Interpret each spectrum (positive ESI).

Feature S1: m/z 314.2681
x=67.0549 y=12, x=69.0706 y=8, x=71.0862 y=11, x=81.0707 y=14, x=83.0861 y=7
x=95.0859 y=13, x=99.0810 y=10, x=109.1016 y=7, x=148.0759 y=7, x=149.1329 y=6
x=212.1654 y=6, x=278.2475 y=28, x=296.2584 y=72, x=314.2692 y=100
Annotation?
The ion is C18H36NO3+. (p = 0.99). Eluted at 3.9 min.
Peaks:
  m/z 314.2692 precursor
  m/z 296.2584 C18H34NO2+
  m/z 278.2475 C18H32NO+
  m/z 212.1654 C12H22NO2+
  m/z 149.1329 C11H17+
  m/z 109.1016 C8H13+
  m/z 99.0810 C6H11O+
  m/z 95.0859 C7H11+
  m/z 83.0861 C6H11+
  m/z 81.0707 C6H9+
  m/z 71.0862 C5H11+
  m/z 69.0706 C5H9+
  m/z 67.0549 C5H7+

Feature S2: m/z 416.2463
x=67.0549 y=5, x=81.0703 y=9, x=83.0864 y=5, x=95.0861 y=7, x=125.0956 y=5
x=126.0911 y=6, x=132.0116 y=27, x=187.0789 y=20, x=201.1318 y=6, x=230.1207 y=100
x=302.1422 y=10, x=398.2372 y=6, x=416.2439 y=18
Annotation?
C21H38NO5S+ fits the precursor and fragments; [M+H]+ of C21H37NO5S. Structure not assigned. Eluted at 3.9 min.
Peaks:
  m/z 416.2439 precursor
  m/z 398.2372 C21H36NO4S+
  m/z 302.1422 C14H24NO4S+
  m/z 230.1207 C11H20NO2S+
  m/z 201.1318 C11H21OS+
  m/z 187.0789 C9H15O2S+
  m/z 132.0116 C4H6NO2S+
  m/z 126.0911 C7H12NO+
  m/z 125.0956 C8H13O+
  m/z 95.0861 C7H11+
  m/z 83.0864 C6H11+
  m/z 81.0703 C6H9+
  m/z 67.0549 C5H7+

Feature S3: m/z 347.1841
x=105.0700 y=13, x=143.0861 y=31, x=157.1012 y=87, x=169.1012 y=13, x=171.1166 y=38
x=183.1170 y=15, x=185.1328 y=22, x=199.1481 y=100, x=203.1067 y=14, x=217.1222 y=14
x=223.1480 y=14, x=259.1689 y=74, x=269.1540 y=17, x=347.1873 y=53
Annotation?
Level 4: C20H27O5+. Eluted at 4.0 min.
Peaks:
  m/z 347.1873 precursor
  m/z 269.1540 C18H21O2+
  m/z 259.1689 C17H23O2+
  m/z 223.1480 C17H19+
  m/z 217.1222 C14H17O2+
  m/z 203.1067 C13H15O2+
  m/z 199.1481 C15H19+
  m/z 185.1328 C14H17+
  m/z 183.1170 C14H15+
  m/z 171.1166 C13H15+
  m/z 169.1012 C13H13+
  m/z 157.1012 C12H13+
  m/z 143.0861 C11H11+
  m/z 105.0700 C8H9+

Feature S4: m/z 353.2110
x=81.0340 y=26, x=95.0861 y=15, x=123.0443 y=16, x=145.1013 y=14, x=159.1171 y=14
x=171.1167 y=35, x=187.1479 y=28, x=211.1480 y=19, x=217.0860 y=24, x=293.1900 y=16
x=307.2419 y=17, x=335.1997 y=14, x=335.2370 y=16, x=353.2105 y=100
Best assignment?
Best ion formula, uncertain: C23H29O3+. (p = 0.70). Eluted at 4.0 min.
Peaks:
  m/z 353.2105 precursor
  m/z 335.1997 C23H27O2+
  m/z 293.1900 C21H25O+
  m/z 217.0860 C13H13O3+
  m/z 211.1480 C16H19+
  m/z 187.1479 C14H19+
  m/z 171.1167 C13H15+
  m/z 159.1171 C12H15+
  m/z 145.1013 C11H13+
  m/z 123.0443 C7H7O2+
  m/z 95.0861 C7H11+
  m/z 81.0340 C5H5O+

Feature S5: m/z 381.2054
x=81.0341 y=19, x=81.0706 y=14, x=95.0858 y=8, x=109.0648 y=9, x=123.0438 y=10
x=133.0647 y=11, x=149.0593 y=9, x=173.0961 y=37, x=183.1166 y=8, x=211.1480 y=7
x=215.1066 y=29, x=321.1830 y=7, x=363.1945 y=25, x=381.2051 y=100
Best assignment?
The ion is C24H29O4+. (p = 0.99). Eluted at 4.0 min.
Peaks:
  m/z 381.2051 precursor
  m/z 363.1945 C24H27O3+
  m/z 215.1066 C14H15O2+
  m/z 211.1480 C16H19+
  m/z 183.1166 C14H15+
  m/z 173.0961 C12H13O+
  m/z 149.0593 C9H9O2+
  m/z 133.0647 C9H9O+
  m/z 123.0438 C7H7O2+
  m/z 109.0648 C7H9O+
  m/z 95.0858 C7H11+
  m/z 81.0706 C6H9+
  m/z 81.0341 C5H5O+

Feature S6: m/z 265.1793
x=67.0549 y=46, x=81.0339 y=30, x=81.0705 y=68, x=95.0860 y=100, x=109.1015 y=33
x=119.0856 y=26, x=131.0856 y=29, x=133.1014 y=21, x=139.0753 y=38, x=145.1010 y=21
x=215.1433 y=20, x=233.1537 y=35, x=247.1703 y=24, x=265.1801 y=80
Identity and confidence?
The ion is C16H25O3+. (p = 1.00). Eluted at 4.0 min.
Peaks:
  m/z 265.1801 precursor
  m/z 247.1703 C16H23O2+
  m/z 233.1537 C15H21O2+
  m/z 215.1433 C15H19O+
  m/z 145.1010 C11H13+
  m/z 139.0753 C8H11O2+
  m/z 133.1014 C10H13+
  m/z 131.0856 C10H11+
  m/z 119.0856 C9H11+
  m/z 109.1015 C8H13+
  m/z 95.0860 C7H11+
  m/z 81.0705 C6H9+
  m/z 81.0339 C5H5O+
  m/z 67.0549 C5H7+

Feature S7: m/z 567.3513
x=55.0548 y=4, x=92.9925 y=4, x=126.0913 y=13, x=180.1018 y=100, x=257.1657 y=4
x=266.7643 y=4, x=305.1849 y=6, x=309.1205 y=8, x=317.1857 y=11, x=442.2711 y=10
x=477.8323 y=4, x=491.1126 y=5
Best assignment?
No annotation. Eluted at 4.1 min.

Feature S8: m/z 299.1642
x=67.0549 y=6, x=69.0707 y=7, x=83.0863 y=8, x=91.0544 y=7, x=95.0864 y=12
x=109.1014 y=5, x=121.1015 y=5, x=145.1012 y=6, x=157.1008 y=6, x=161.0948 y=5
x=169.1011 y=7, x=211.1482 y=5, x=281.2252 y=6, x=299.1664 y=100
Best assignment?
The ion is C19H23O3+. (p = 0.93). Eluted at 4.1 min.
Peaks:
  m/z 299.1664 precursor
  m/z 211.1482 C16H19+
  m/z 169.1011 C13H13+
  m/z 157.1008 C12H13+
  m/z 145.1012 C11H13+
  m/z 121.1015 C9H13+
  m/z 109.1014 C8H13+
  m/z 95.0864 C7H11+
  m/z 91.0544 C7H7+
  m/z 83.0863 C6H11+
  m/z 69.0707 C5H9+
  m/z 67.0549 C5H7+

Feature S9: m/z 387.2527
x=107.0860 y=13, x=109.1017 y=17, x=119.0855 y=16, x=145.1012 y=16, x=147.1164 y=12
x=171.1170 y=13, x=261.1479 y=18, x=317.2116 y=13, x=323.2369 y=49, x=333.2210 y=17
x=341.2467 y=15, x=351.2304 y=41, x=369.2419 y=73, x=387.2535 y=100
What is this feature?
The ion is C24H35O4+. Class: Steroids and steroid derivatives. (p = 0.99). Eluted at 4.1 min.
Peaks:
  m/z 387.2535 precursor
  m/z 369.2419 C24H33O3+
  m/z 341.2467 C23H33O2+
  m/z 333.2210 C24H29O+
  m/z 323.2369 C23H31O+
  m/z 317.2116 C20H29O3+
  m/z 261.1479 C16H21O3+
  m/z 171.1170 C13H15+
  m/z 147.1164 C11H15+
  m/z 145.1012 C11H13+
  m/z 119.0855 C9H11+
  m/z 109.1017 C8H13+
  m/z 107.0860 C8H11+

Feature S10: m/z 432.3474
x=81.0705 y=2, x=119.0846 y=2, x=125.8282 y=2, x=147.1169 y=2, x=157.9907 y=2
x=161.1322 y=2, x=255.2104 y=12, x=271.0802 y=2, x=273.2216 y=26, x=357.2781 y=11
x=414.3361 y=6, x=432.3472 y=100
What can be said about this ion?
Ion C27H46NO3+, likely [M+H]+ of C27H45NO3; structure open. Class: Steroids and steroid derivatives. (p = 0.87). Eluted at 4.2 min.
Peaks:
  m/z 432.3472 precursor
  m/z 414.3361 C27H44NO2+
  m/z 357.2781 C24H37O2+
  m/z 273.2216 C19H29O+
  m/z 255.2104 C19H27+
  m/z 161.1322 C12H17+
  m/z 147.1169 C11H15+
  m/z 81.0705 C6H9+

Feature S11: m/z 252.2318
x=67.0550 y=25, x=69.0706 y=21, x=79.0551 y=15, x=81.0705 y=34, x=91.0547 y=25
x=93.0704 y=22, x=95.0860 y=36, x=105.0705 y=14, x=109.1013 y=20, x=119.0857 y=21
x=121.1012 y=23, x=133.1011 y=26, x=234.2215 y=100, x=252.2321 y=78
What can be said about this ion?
The ion is C16H30NO+. (p = 1.00). Eluted at 4.2 min.
Peaks:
  m/z 252.2321 precursor
  m/z 234.2215 C16H28N+
  m/z 133.1011 C10H13+
  m/z 121.1012 C9H13+
  m/z 119.0857 C9H11+
  m/z 109.1013 C8H13+
  m/z 105.0705 C8H9+
  m/z 95.0860 C7H11+
  m/z 93.0704 C7H9+
  m/z 91.0547 C7H7+
  m/z 81.0705 C6H9+
  m/z 79.0551 C6H7+
  m/z 69.0706 C5H9+
  m/z 67.0550 C5H7+

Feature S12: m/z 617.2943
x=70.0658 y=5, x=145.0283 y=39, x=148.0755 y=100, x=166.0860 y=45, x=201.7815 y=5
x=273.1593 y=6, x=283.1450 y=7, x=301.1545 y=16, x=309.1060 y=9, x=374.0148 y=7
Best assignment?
Unknown. Eluted at 4.2 min.

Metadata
Organism: Homo sapiens
Acquired on: Q Exactive
Time: visit T1
Extract: methanol-water (1:1)
Material: feces
Method: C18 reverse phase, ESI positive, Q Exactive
Treatment: anti-inflammatory diet
Clinical group: rheumatoid arthritis
Title: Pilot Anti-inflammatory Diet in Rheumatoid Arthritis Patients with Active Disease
